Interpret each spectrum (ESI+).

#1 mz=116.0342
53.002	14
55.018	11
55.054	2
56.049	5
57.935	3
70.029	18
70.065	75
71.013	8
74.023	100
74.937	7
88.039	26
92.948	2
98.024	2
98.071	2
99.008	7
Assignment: The ion is C4H6NO3+. (p = 1.00). RT = 0.8 min.
Annotated peaks: 53.002 = C3HO+ (loss of CH5NO2); 55.018 = C3H3O+ (loss of CH3NO2); 70.029 = C3H4NO+ (loss of CH2O2); 71.013 = C3H3O2+ (loss of CH3NO); 74.023 = C2H4NO2+ (loss of C2H2O); 88.039 = C3H6NO2+ (loss of CO); 99.008 = C4H3O3+ (loss of NH3)

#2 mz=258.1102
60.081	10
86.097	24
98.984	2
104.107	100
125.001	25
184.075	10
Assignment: Glycero-3-phosphocholine, C8H20NO6P, [M+H]+, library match (level 2). SMILES C[N+](C)(C)CCOP(=O)([O-])OCC(O)CO. RT = 0.8 min.
Annotated peaks: 60.081 = C3H10N+; 86.097 = C5H12N+; 98.984 = H4O4P+; 104.107 = C5H14NO+; 125.001 = C2H6O4P+

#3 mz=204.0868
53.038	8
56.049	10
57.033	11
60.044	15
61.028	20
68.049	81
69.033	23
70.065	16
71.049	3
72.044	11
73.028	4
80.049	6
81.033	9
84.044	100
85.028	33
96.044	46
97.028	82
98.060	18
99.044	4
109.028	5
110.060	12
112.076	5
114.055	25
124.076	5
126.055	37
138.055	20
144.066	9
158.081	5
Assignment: The ion is C8H14NO5+. (p = 1.00). RT = 0.8 min.
Annotated peaks: 53.038 = C4H5+; 56.049 = C3H6N+; 57.033 = C3H5O+; 60.044 = C2H6NO+; 61.028 = C2H5O2+; 68.049 = C4H6N+; 69.033 = C4H5O+; 70.065 = C4H8N+; 72.044 = C3H6NO+; 73.028 = C3H5O2+; 80.049 = C5H6N+; 81.033 = C5H5O+; 84.044 = C4H6NO+; 85.028 = C4H5O2+; 96.044 = C5H6NO+; 97.028 = C5H5O2+; 98.060 = C5H8NO+; 99.044 = C5H7O2+; 109.028 = C6H5O2+ (loss of C2H9NO3); 110.060 = C6H8NO+ (loss of C2H6O4); 112.076 = C6H10NO+ (loss of C2H4O4); 114.055 = C5H8NO2+ (loss of C3H6O3); 124.076 = C7H10NO+ (loss of CH4O4); 126.055 = C6H8NO2+ (loss of C2H6O3); 138.055 = C7H8NO2+ (loss of CH6O3); 144.066 = C6H10NO3+ (loss of C2H4O2); 158.081 = C7H12NO3+ (loss of CH2O2)

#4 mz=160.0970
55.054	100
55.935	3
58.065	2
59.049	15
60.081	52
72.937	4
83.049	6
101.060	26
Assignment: C7H14NO3+; most likely C7H13NO3 as [M+H]+. No structure assigned. (p = 0.97). RT = 0.9 min.
Annotated peaks: 55.054 = C4H7+; 59.049 = C3H7O+; 60.081 = C3H10N+; 83.049 = C5H7O+ (loss of C2H7NO2); 101.060 = C5H9O2+ (loss of C2H5NO)

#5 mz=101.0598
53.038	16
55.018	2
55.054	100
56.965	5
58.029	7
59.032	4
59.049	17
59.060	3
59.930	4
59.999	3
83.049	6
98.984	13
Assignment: C5H9O2+; most likely C5H8O2 as [M+H]+. No structure assigned. (p = 0.92). RT = 0.9 min.
Ranked candidates for C5H8O2 [M+H]+: 5-valerolactone, O=C1CCCCO1 (0.23); pent-2-enoic acid, CCC=CC(=O)O (0.09); 4-ethyloxetan-2-one, CCC1CC(=O)O1 (0.05); none of these (0.63)
Annotated peaks: 53.038 = C4H5+ (loss of CH4O2); 55.054 = C4H7+ (loss of CH2O2); 59.049 = C3H7O+ (loss of C2H2O); 83.049 = C5H7O+ (loss of H2O)

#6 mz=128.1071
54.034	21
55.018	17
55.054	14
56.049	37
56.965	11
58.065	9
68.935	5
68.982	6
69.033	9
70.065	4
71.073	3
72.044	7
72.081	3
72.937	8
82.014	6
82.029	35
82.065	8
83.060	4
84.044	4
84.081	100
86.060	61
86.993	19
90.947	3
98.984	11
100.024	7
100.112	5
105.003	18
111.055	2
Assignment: The ion is C7H14NO+. (p = 0.98). RT = 0.9 min.
Annotated peaks: 54.034 = C3H4N+ (loss of C4H10O); 55.018 = C3H3O+ (loss of C4H11N); 55.054 = C4H7+ (loss of C3H7NO); 56.049 = C3H6N+ (loss of C4H8O); 58.065 = C3H8N+ (loss of C4H6O); 69.033 = C4H5O+ (loss of C3H9N); 72.044 = C3H6NO+ (loss of C4H8); 82.065 = C5H8N+ (loss of C2H6O); 84.081 = C5H10N+ (loss of C2H4O); 86.060 = C4H8NO+ (loss of C3H6); 100.112 = C6H14N+ (loss of CO)

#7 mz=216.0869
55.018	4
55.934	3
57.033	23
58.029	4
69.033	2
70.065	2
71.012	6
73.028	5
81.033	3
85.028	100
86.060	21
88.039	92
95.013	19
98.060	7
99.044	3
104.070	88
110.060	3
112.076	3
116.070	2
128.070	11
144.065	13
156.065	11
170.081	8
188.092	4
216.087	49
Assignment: The ion is C9H14NO5+. (p = 0.99). RT = 1.0 min.
Annotated peaks: 55.018 = C3H3O+; 57.033 = C3H5O+; 58.029 = C2H4NO+; 71.012 = C3H3O2+; 73.028 = C3H5O2+; 85.028 = C4H5O2+; 86.060 = C4H8NO+; 88.039 = C3H6NO2+; 95.013 = C5H3O2+; 98.060 = C5H8NO+; 104.070 = C4H10NO2+; 128.070 = C6H10NO2+ (loss of C3H4O3); 144.065 = C6H10NO3+ (loss of C3H4O2); 156.065 = C7H10NO3+ (loss of C2H4O2); 170.081 = C8H12NO3+ (loss of CH2O2); 216.087 = C9H14NO5+ (precursor)

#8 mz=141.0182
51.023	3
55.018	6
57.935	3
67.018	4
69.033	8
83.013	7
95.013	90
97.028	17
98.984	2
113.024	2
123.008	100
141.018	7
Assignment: The ion is C6H5O4+. (p = 1.00). RT = 1.0 min.
Annotated peaks: 55.018 = C3H3O+ (loss of C3H2O3); 67.018 = C4H3O+ (loss of C2H2O3); 69.033 = C4H5O+ (loss of C2O3); 83.013 = C4H3O2+ (loss of C2H2O2); 95.013 = C5H3O2+ (loss of CH2O2); 97.028 = C5H5O2+ (loss of CO2); 141.018 = C6H5O4+ (precursor)

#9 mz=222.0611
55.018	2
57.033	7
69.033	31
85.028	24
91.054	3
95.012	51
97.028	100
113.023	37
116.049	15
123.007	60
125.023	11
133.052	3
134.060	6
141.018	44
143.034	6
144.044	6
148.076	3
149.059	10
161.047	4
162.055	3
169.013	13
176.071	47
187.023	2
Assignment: C7H12NO7+; most likely C7H8O7 as [M+NH4]+. No structure assigned. (p = 0.98). RT = 1.0 min.
Annotated peaks: 57.033 = C3H5O+; 69.033 = C4H5O+; 85.028 = C4H5O2+; 95.012 = C5H3O2+; 97.028 = C5H5O2+; 113.023 = C5H5O3+; 125.023 = C6H5O3+ (loss of CH7NO4); 141.018 = C6H5O4+ (loss of CH7NO3); 143.034 = C6H7O4+ (loss of CH5NO3); 169.013 = C7H5O5+ (loss of 2 H2O + NH3)

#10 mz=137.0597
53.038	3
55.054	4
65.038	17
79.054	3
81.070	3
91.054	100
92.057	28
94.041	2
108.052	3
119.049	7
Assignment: The ion is C8H9O2+. (p = 1.00). RT = 1.0 min.
Annotated peaks: 65.038 = C5H5+ (loss of C3H4O2); 91.054 = C7H7+ (loss of CH2O2); 119.049 = C8H7O+ (loss of H2O)

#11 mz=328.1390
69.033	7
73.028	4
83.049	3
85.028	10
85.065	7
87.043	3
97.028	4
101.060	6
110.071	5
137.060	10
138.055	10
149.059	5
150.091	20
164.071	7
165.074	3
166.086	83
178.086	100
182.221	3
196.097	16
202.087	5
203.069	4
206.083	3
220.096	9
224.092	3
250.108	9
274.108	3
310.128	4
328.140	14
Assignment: The ion is C15H22NO7+. (p = 1.00). RT = 1.0 min.
Annotated peaks: 69.033 = C4H5O+; 73.028 = C3H5O2+; 85.028 = C4H5O2+; 85.065 = C5H9O+; 97.028 = C5H5O2+; 101.060 = C5H9O2+; 137.060 = C8H9O2+; 138.055 = C7H8NO2+; 149.059 = C9H9O2+; 150.091 = C9H12NO+; 164.071 = C9H10NO2+; 166.086 = C9H12NO2+; 178.086 = C10H12NO2+; 196.097 = C10H14NO3+; 202.087 = C12H12NO2+; 220.096 = C12H14NO3+; 250.108 = C13H16NO4+ (loss of C2H6O3); 328.140 = C15H22NO7+ (precursor)

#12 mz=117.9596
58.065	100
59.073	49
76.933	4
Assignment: Not annotated. RT = 1.1 min

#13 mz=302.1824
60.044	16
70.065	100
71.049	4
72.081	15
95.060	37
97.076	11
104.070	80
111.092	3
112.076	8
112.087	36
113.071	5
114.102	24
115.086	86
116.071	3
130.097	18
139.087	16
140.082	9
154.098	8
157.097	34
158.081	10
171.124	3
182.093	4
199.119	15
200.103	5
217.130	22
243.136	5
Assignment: C12H24N5O4+; most likely C12H23N5O4 as [M+H]+. No structure assigned. Class: Carboxylic acids and derivatives. (p = 0.98). RT = 1.1 min.
Annotated peaks: 60.044 = C2H6NO+; 70.065 = C4H8N+; 71.049 = C4H7O+; 72.081 = C4H10N+; 95.060 = C5H7N2+; 97.076 = C5H9N2+; 104.070 = C4H10NO2+; 112.076 = C6H10NO+; 112.087 = C5H10N3+; 113.071 = C5H9N2O+; 114.102 = C5H12N3+; 115.086 = C5H11N2O+; 130.097 = C5H12N3O+; 139.087 = C7H11N2O+; 140.082 = C6H10N3O+; 154.098 = C7H12N3O+; 157.097 = C7H13N2O2+; 158.081 = C7H12NO3+; 182.093 = C8H12N3O2+; 199.119 = C8H15N4O2+; 200.103 = C8H14N3O3+; 217.130 = C8H17N4O3+ (loss of C4H7NO)

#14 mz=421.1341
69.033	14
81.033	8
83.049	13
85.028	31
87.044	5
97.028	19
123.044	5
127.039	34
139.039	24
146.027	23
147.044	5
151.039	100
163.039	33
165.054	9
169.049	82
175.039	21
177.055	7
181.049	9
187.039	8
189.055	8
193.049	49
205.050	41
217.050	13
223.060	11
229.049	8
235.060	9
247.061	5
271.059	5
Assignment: The ion is C17H25O12+. (p = 0.99). RT = 1.1 min.
Annotated peaks: 69.033 = C4H5O+; 81.033 = C5H5O+; 83.049 = C5H7O+; 85.028 = C4H5O2+; 87.044 = C4H7O2+; 97.028 = C5H5O2+; 123.044 = C7H7O2+; 127.039 = C6H7O3+; 139.039 = C7H7O3+; 147.044 = C9H7O2+; 151.039 = C8H7O3+; 163.039 = C9H7O3+; 165.054 = C9H9O3+; 169.049 = C8H9O4+; 175.039 = C10H7O3+; 177.055 = C10H9O3+; 181.049 = C9H9O4+; 187.039 = C11H7O3+; 189.055 = C11H9O3+; 193.049 = C10H9O4+; 205.050 = C11H9O4+; 217.050 = C12H9O4+; 223.060 = C11H11O5+; 229.049 = C13H9O4+; 271.059 = C15H11O5+

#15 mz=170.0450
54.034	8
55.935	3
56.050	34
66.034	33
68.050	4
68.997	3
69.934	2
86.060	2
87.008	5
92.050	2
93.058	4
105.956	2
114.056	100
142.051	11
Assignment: The ion is C7H8NO4+. (p = 0.97). RT = 1.2 min.
Annotated peaks: 54.034 = C3H4N+; 56.050 = C3H6N+; 66.034 = C4H4N+; 68.050 = C4H6N+; 87.008 = C3H3O3+ (loss of C4H5NO); 114.056 = C5H8NO2+ (loss of C2O2)

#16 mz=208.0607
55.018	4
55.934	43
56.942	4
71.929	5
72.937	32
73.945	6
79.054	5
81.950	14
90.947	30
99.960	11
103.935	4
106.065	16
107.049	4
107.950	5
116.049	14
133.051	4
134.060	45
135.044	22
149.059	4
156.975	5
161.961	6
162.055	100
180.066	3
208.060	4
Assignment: The ion is C10H10NO4+. (p = 0.93). RT = 1.2 min.
Ranked candidates for C10H9NO4 [M+H]+: JS-1, O=C(O)C1Cc2cc(O)c(O)cc2C=N1 (0.13); 6,8-dihydroxy-3,4-dihydroisoquinoline-3-carboxylic acid, O=C(O)C1Cc2cc(O)cc(O)c2C=N1 (0.09); O=C(O)C1=CC2=C(C=C(O)C(=O)C2)CN1 (0.06); 2-(4-hydroxy-2-oxo-1,3-dihydroindol-7-yl)acetic acid, O=C(O)Cc1ccc(O)c2c1NC(=O)C2 (0.05); none of these (0.67)
Annotated peaks: 79.054 = C6H7+; 106.065 = C7H8N+; 107.049 = C7H7O+; 116.049 = C8H6N+ (loss of C2H4O4); 134.060 = C8H8NO+ (loss of C2H2O3); 135.044 = C8H7O2+ (loss of C2H3NO2); 162.055 = C9H8NO2+ (loss of CH2O2); 208.060 = C10H10NO4+ (precursor)

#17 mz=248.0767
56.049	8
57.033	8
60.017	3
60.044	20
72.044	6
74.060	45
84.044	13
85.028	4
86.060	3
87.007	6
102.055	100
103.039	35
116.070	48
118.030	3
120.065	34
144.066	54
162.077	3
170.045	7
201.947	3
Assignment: C9H14NO7+; most likely C9H13NO7 as [M+H]+. No structure assigned. Class: Carboxylic acids and derivatives. (p = 0.85). RT = 1.3 min.
Annotated peaks: 56.049 = C3H6N+; 57.033 = C3H5O+; 60.044 = C2H6NO+; 72.044 = C3H6NO+; 74.060 = C3H8NO+; 84.044 = C4H6NO+; 85.028 = C4H5O2+; 87.007 = C3H3O3+; 102.055 = C4H8NO2+; 103.039 = C4H7O3+; 116.070 = C5H10NO2+; 120.065 = C4H10NO3+; 144.066 = C6H10NO3+; 170.045 = C7H8NO4+ (loss of C2H6O3)

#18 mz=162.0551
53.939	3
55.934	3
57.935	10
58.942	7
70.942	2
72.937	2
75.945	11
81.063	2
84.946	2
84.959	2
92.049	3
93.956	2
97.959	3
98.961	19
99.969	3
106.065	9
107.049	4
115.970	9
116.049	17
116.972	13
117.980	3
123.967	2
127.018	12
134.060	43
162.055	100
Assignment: C9H8NO2+; most likely C9H7NO2 as [M+H]+. No structure assigned. (p = 0.94). RT = 1.4 min.
Ranked candidates for C9H7NO2 [M+H]+: quinoline-2,6-diol, Oc1ccc2nc(O)ccc2c1 (0.04); Jineol, Oc1cnc2c(O)cccc2c1 (0.04); 7-Methylisatin, Cc1cccc2c1NC(=O)C2=O (0.03); none of these (0.89)
Annotated peaks: 92.049 = C6H6N+ (loss of C3H2O2); 106.065 = C7H8N+ (loss of C2O2); 107.049 = C7H7O+ (loss of C2HNO); 116.049 = C8H6N+ (loss of CH2O2); 134.060 = C8H8NO+ (loss of CO); 162.055 = C9H8NO2+ (precursor)

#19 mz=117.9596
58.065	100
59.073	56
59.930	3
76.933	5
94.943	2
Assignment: Unknown. RT = 1.4 min

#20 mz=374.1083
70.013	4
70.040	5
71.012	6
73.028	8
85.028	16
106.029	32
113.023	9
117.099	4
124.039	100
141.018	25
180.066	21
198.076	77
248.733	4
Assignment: The ion is C15H20NO10+. (p = 1.00). RT = 1.4 min.
Annotated peaks: 71.012 = C3H3O2+; 73.028 = C3H5O2+; 85.028 = C4H5O2+; 106.029 = C6H4NO+; 113.023 = C5H5O3+; 124.039 = C6H6NO2+; 141.018 = C6H5O4+; 180.066 = C9H10NO3+; 198.076 = C9H12NO4+

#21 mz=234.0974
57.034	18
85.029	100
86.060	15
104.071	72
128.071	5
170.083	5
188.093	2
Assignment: The ion is C9H16NO6+. (p = 0.97). RT = 1.5 min.
Annotated peaks: 57.034 = C3H5O+; 85.029 = C4H5O2+; 86.060 = C4H8NO+; 104.071 = C4H10NO2+; 128.071 = C6H10NO2+

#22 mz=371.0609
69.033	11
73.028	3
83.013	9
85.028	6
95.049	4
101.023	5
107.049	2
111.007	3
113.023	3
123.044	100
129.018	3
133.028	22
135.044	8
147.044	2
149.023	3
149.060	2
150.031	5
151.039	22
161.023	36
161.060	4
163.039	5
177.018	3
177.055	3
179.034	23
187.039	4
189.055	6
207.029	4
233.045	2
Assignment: The ion is C15H15O11+. (p = 0.99). RT = 1.5 min.
Annotated peaks: 69.033 = C4H5O+; 83.013 = C4H3O2+; 85.028 = C4H5O2+; 101.023 = C4H5O3+; 123.044 = C7H7O2+; 133.028 = C8H5O2+; 135.044 = C8H7O2+; 151.039 = C8H7O3+; 161.023 = C9H5O3+; 161.060 = C10H9O2+; 163.039 = C9H7O3+; 179.034 = C9H7O4+; 189.055 = C11H9O3+

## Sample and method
Source: Piper
MS platform: Orbitrap ID-X
Preparation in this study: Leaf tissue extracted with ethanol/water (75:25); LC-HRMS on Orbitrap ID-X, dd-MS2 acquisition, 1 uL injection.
Study design: Twenty-seven Piper species were profiled by untargeted LC-HRMS to survey their chemistry, especially alkaloids. Leaf extracts were analysed in data-dependent acquisition mode. Each run is a different species.
Material: leaf
Method: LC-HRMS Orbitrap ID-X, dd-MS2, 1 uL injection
Extract: ethanol/water 75:25
Study: Piper Plants LC-HRMS Screening
Keywords: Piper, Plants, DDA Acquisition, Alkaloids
